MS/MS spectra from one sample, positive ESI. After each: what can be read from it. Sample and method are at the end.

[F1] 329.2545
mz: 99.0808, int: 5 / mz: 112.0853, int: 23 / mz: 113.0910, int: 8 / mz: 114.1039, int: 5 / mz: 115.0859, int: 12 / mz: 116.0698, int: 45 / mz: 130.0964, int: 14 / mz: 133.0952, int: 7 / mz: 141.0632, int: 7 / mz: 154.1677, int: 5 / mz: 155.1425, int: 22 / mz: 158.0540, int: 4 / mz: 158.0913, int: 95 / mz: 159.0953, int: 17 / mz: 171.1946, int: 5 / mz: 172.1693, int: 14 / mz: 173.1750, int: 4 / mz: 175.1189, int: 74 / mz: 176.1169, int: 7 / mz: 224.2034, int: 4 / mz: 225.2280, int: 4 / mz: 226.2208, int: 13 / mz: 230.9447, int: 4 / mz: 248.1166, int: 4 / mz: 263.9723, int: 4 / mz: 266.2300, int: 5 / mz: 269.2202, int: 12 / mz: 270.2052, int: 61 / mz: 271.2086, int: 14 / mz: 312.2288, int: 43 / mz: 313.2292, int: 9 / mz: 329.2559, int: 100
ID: C10:0 N-Acyl Arginine, C16H32N4O3, [M+H]+, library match (level 2). SMILES CCCCCCCCCC(=O)NC(CCCN=C(N)N)C(=O)O No standard was run, so an isomer is possible. RT 5.5 min.
Peak assignments: m/z 112.0853 C5H10N3+; m/z 115.0859 C5H11N2O+; m/z 116.0698 C5H10NO2+; m/z 130.0964 C5H12N3O+; m/z 133.0952 C5H13N2O2+; m/z 155.1425 C10H19O+; m/z 158.0913 C6H12N3O2+; m/z 172.1693 C10H22NO+; m/z 175.1189 C6H15N4O2+; m/z 176.1169 C10H14N3+; m/z 269.2202 C15H29N2O2+ (loss of CH4N2O); m/z 270.2052 C15H28NO3+ (loss of CH5N3); m/z 312.2288 C16H30N3O3+ (loss of NH3); m/z 329.2559 C16H33N4O3+ (precursor)

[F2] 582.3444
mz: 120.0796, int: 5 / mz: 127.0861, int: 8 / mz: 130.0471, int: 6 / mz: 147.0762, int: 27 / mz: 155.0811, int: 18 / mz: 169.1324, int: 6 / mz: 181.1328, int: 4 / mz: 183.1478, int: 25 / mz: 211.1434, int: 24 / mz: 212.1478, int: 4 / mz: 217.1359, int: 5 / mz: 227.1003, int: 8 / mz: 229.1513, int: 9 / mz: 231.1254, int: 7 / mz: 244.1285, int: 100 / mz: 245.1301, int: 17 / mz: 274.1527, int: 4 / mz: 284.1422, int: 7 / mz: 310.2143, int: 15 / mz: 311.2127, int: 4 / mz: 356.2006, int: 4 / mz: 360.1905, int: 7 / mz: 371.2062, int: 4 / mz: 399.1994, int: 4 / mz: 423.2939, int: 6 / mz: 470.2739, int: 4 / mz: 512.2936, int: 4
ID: No confident match or formula. RT 5.4 min.

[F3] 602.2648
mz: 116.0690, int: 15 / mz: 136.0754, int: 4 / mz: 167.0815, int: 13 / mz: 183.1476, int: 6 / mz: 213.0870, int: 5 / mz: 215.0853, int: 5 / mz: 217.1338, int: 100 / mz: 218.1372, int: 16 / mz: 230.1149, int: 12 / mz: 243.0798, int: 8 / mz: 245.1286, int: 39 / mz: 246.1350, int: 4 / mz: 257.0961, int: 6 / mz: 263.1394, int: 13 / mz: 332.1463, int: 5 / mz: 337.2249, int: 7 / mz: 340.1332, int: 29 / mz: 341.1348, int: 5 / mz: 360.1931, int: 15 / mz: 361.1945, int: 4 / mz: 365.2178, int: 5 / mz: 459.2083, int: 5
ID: Ion C29H40N5O7S+, likely [M+H]+ of C29H39N5O7S; structure open. RT 4.8 min.
Candidates for C29H39N5O7S [M+H]+, with the chance of each: CSCCC(NC(=O)C1CCC(=O)N1)C(=O)N1CCCC1C(=O)NC(Cc1ccccc1)C(=O)N1CCCC1C(=O)O (in silico) 22%; something else 78%
Peak assignments: m/z 116.0690 C5H10NO2+; m/z 136.0754 C8H10NO+; m/z 167.0815 C8H11N2O2+; m/z 183.1476 C10H19N2O+; m/z 213.0870 C9H13N2O4+; m/z 217.1338 C13H17N2O+

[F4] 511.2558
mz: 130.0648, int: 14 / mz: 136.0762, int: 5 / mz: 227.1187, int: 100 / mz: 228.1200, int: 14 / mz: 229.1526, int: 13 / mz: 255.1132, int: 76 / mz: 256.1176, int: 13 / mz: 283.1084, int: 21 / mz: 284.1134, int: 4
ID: Ion C27H35N4O6+, likely [M+H]+ of C27H34N4O6; structure open. RT 5.5 min.
Peak assignments: m/z 130.0648 C9H8N+; m/z 136.0762 C8H10NO+; m/z 227.1187 C14H15N2O+; m/z 229.1526 C11H21N2O3+; m/z 255.1132 C15H15N2O2+; m/z 283.1084 C16H15N2O3+

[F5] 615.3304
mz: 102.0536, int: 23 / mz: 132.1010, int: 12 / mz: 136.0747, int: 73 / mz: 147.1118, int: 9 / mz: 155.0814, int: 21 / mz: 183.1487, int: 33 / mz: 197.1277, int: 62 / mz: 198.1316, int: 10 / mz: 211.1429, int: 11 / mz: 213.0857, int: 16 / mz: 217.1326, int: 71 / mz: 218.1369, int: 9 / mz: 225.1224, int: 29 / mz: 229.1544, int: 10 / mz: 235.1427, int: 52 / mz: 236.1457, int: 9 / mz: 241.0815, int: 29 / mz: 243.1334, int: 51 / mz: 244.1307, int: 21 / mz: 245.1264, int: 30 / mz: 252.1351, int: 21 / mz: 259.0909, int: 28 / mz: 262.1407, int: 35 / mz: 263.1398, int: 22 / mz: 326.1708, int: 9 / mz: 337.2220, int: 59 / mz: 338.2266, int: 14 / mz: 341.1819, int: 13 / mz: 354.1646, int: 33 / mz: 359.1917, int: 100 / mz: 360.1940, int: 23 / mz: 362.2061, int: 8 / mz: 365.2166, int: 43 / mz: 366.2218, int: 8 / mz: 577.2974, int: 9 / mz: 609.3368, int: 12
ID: Not annotated. RT 4.4 min.

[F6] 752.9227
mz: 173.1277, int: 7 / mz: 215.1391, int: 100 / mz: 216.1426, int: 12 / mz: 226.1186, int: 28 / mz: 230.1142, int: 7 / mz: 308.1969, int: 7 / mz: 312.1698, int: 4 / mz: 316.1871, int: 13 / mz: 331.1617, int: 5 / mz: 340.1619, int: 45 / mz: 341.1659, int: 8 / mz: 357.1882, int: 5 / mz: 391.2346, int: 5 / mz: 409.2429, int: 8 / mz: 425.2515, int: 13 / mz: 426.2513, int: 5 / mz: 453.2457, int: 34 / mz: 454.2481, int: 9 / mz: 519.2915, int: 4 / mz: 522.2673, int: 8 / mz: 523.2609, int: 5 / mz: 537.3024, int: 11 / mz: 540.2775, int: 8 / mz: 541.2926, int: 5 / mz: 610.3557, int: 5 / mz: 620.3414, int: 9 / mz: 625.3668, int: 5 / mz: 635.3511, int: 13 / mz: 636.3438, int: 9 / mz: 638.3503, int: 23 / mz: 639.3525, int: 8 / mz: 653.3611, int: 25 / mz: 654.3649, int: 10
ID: Not annotated. RT 4.5 min.

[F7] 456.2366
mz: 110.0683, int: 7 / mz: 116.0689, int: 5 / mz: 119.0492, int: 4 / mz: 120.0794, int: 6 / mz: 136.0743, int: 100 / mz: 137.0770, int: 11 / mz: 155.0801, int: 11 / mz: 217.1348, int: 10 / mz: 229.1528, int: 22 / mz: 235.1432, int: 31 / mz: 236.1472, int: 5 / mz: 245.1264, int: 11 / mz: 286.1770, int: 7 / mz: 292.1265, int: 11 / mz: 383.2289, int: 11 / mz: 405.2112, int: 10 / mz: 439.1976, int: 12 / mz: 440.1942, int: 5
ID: Not annotated. RT 4.9 min.

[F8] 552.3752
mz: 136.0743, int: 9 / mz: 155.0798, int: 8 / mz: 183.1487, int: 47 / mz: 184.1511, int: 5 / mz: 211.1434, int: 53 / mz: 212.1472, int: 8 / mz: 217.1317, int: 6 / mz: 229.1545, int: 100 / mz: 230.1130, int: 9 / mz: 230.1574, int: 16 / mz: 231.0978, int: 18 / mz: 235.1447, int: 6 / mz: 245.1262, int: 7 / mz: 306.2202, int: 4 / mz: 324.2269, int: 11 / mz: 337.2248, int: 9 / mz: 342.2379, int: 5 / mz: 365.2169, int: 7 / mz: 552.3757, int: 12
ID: Ion C28H50N5O6+, likely [M+H]+ of C28H49N5O6; structure open. RT 4.8 min.
Candidates for C28H49N5O6 [M+H]+, with the chance of each: CC(C)CC(N)C(=O)N1CCCC1C(=O)NC(CC(C)C)C(=O)N1CCCC1C(=O)NC(CC(C)C)C(=O)O 11%; CCC(C)C(N)C(=O)N1CCCC1C(=O)NC(C(=O)N1CCCC1C(=O)NC(C(=O)O)C(C)CC)C(C)CC (in silico) 4%; something else 85%
Peak assignments: m/z 136.0743 C8H10NO+; m/z 155.0798 C7H11N2O2+; m/z 183.1487 C10H19N2O+; m/z 211.1434 C11H19N2O2+; m/z 217.1317 C13H17N2O+; m/z 229.1545 C11H21N2O3+; m/z 230.1130 C9H16N3O4+; m/z 231.0978 C9H15N2O5+; m/z 235.1447 C13H19N2O2+; m/z 245.1262 C14H17N2O2+; m/z 324.2269 C17H30N3O3+; m/z 342.2379 C17H32N3O4+; m/z 365.2169 C18H29N4O4+; m/z 552.3757 C28H50N5O6+ (precursor)

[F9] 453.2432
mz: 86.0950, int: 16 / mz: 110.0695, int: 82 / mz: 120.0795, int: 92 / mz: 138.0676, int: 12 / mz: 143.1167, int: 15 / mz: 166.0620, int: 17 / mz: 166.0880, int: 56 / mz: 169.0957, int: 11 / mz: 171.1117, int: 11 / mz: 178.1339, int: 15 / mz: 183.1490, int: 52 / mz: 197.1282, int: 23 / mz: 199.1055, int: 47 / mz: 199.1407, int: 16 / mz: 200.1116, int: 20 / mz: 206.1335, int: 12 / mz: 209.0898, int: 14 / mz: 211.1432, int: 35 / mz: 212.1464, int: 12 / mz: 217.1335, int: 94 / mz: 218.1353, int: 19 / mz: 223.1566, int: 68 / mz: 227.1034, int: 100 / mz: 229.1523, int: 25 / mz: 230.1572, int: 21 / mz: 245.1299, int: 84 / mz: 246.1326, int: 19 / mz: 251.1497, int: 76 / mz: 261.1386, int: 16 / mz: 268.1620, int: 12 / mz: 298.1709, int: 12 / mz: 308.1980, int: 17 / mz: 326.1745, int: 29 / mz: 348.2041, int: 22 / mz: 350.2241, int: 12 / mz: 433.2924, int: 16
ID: Not annotated. RT 5.1 min.

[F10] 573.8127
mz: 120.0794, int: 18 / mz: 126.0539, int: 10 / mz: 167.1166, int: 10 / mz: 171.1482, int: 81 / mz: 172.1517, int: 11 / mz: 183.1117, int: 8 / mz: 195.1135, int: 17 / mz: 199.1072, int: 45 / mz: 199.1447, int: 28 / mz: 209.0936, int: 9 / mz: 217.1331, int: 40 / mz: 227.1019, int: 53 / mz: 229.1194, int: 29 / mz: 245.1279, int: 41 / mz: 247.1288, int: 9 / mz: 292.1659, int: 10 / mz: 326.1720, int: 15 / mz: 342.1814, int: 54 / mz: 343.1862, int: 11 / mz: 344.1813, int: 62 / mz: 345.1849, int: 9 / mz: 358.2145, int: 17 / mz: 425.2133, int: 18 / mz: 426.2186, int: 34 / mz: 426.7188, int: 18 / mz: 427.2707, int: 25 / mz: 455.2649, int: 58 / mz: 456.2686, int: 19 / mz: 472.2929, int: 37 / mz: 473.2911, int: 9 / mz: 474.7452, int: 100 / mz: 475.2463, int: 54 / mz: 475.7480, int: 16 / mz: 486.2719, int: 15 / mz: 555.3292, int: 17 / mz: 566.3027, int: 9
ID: Not annotated. RT 5.0 min.

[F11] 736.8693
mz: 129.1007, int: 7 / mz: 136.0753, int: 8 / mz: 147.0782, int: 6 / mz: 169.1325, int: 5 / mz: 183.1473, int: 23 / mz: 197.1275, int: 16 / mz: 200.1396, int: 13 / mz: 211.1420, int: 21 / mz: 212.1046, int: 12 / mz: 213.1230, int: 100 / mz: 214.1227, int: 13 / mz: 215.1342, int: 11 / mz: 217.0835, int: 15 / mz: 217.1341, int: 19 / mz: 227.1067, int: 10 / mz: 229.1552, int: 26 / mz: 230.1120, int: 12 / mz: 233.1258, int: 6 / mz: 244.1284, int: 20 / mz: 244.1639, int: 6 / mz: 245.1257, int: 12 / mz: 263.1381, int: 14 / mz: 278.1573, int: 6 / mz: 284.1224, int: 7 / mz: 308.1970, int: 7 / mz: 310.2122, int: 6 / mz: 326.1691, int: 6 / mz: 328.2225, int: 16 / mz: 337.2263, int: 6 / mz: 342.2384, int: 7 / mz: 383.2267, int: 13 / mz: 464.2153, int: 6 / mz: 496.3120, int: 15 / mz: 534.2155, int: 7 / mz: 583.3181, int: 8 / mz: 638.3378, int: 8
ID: Unknown. RT 4.9 min.

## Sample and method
Source: Staphylococcus aureus
Acquired on: impact
This injection: time: 2.25 h; method: positive polarity, MS2; strain: D592; medium: CA-MHB
Study: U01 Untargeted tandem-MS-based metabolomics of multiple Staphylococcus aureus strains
